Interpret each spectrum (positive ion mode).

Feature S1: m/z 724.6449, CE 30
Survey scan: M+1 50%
57.0700 (99) <C4H9+>
71.0854 (58) <C5H11+>
81.0697 (58) <C6H9+>
83.0854 (50) <C6H11+>
85.1010 (65) <C6H13+>
95.0852 (70) <C7H11+>
109.1010 (47) <C8H13+>
425.3629 (47) <C26H49O4+>
451.3774 (100) <C28H51O4+>
453.3934 (58) <C28H53O4+>
Result: Lipid: TG 41:1 (C44H82O6, [M+NH4]+). Elutes at 23.4 min.

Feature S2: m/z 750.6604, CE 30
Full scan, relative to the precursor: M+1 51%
57.0699 (72) <C4H9+>
69.0698 (61) <C5H9+>
81.0698 (92) <C6H9+>
83.0852 (74) <C6H11+>
95.0852 (92) <C7H11+>
109.1008 (55) <C8H13+>
121.1009 (63) <C9H13+>
479.4086 (100) <C30H55O4+>
491.4097 (59) <C31H55O4+>
535.4719 (90) <C34H63O4+>
Result: Ion formula C46H88NO6+; adduct and structure open. Likely class: Glycerolipids. (p = 0.99). Elutes at 23.4 min.

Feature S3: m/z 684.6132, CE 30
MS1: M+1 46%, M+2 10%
57.0700 (38) <C4H9+>
71.0489 (38) <C4H7O+>
71.0854 (33) <C5H11+>
81.0702 (28) <C6H9+>
92.0094 (58)
95.0856 (27) <C7H11+>
109.1009 (36) <C8H13+>
383.3139 (100) <C23H43O4+>
411.3443 (49)
579.5338 (42) <C37H71O4+>
Result: Tentative composition C41H82NO6+. Elutes at 23.4 min.

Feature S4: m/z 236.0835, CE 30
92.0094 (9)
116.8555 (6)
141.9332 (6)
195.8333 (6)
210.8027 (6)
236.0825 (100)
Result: No annotation. Elutes at 23.4 min.

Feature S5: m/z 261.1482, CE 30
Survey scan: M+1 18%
57.0699 (17) <C4H9+>
65.0385 (2)
71.0855 (14) <C5H11+>
92.0103 (2)
121.0284 (3)
149.0230 (100) <C8H5O3+>
Result: Ion formula C16H21O3+; adduct and structure open. Likely class: Benzene and substituted derivatives. (p = 1.00). Elutes at 23.4 min.

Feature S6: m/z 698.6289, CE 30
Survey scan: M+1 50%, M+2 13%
57.0700 (50) <C4H9+>
71.0855 (47) <C5H11+>
85.1010 (50) <C6H13+>
95.0853 (28) <C7H11+>
109.1009 (22) <C8H13+>
113.0956 (31) <C7H13O+>
411.3445 (27)
425.3611 (100) <C26H49O4+>
439.3760 (19) <C27H51O4+>
565.5167 (21) <C36H69O4+>
Result: Lipid: TG 39:0 (C42H80O6, [M+NH4]+). Elutes at 23.4 min.

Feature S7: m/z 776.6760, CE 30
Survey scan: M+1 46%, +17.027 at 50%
67.0542 (62) <C5H7+>
69.0697 (64) <C5H9+>
81.0698 (90) <C6H9+>
83.0854 (67) <C6H11+>
95.0852 (100) <C7H11+>
109.1008 (71) <C8H13+>
121.1010 (73) <C9H13+>
135.1167 (41) <C10H15+>
505.4216 (76)
533.4573 (41)
Result: Lipid: TG 45:3 (C48H86O6, [M+NH4]+). Elutes at 23.5 min.

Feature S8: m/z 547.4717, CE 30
55.0543 (35) <C4H7+>
57.0700 (34) <C4H9+>
67.0542 (35) <C5H7+>
69.0698 (56) <C5H9+>
81.0697 (100) <C6H9+>
83.0855 (57) <C6H11+>
95.0856 (65) <C7H11+>
97.1010 (51) <C7H13+>
121.1011 (74) <C9H13+>
547.4734 (60) <C35H63O4+ (precursor)>
Result: Ion formula C35H63O4+; adduct and structure open. Likely class: Glycerolipids. (p = 0.97). Elutes at 23.5 min.

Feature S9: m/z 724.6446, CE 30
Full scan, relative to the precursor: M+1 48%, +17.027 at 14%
57.0699 (79) <C4H9+>
71.0854 (96) <C5H11+>
81.0698 (66) <C6H9+>
83.0854 (61) <C6H11+>
85.1007 (57) <C6H13+>
95.0851 (100) <C7H11+>
135.1164 (71) <C10H15+>
451.3757 (87) <C28H51O4+>
465.3934 (72) <C29H53O4+>
537.4869 (71) <C34H65O4+>
Result: triacylglycerol; TG 41:1; C44H82O6; [M+NH4]+. Elutes at 23.5 min.

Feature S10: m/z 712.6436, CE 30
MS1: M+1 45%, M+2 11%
57.0701 (57) <C4H9+>
71.0854 (57) <C5H11+>
81.0698 (30) <C6H9+>
85.1013 (34) <C6H13+>
95.0857 (53) <C7H11+>
109.1014 (36) <C8H13+>
211.2055 (26) <C14H27O+>
355.2609 (20)
467.4090 (100) <C29H55O4+>
495.4399 (64) <C31H59O4+>
Result: triacylglycerol; TG 40:0; C43H82O6; [M+NH4]+. Elutes at 23.5 min.

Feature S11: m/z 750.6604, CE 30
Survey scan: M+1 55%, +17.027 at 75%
57.0700 (65) <C4H9+>
69.0698 (69) <C5H9+>
81.0696 (80) <C6H9+>
83.0852 (78) <C6H11+>
88.1117 (73)
95.0853 (100) <C7H11+>
109.1009 (61) <C8H13+>
477.3926 (71) <C30H53O4+>
479.4070 (75) <C30H55O4+>
563.5056 (59)
Result: Ion formula C46H88NO6+; adduct and structure open. (p = 0.99). Elutes at 23.5 min.

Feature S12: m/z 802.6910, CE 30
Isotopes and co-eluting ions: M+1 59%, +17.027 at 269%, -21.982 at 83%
67.0541 (49) <C5H7+>
81.0698 (100) <C6H9+>
83.0852 (70) <C6H11+>
92.0068 (95)
92.0132 (40)
95.0855 (97) <C7H11+>
109.1008 (48) <C8H13+>
121.1009 (47) <C9H13+>
135.1167 (42) <C10H15+>
149.1321 (38) <C11H17+>
Result: Ion formula C50H92NO6+; adduct and structure open. Likely class: Glycerolipids. (p = 0.99). Elutes at 23.5 min.

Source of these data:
Species: Mus musculus
Acquired on: Thermo Q Exactive Orbitrap
Strain: 3T3-L1
Time: 96 h
Genotype: wild type
Treatment: odd-chain fatty acid mix (FA 15:0, FA 17:0)
Dose: 100 uM
Material: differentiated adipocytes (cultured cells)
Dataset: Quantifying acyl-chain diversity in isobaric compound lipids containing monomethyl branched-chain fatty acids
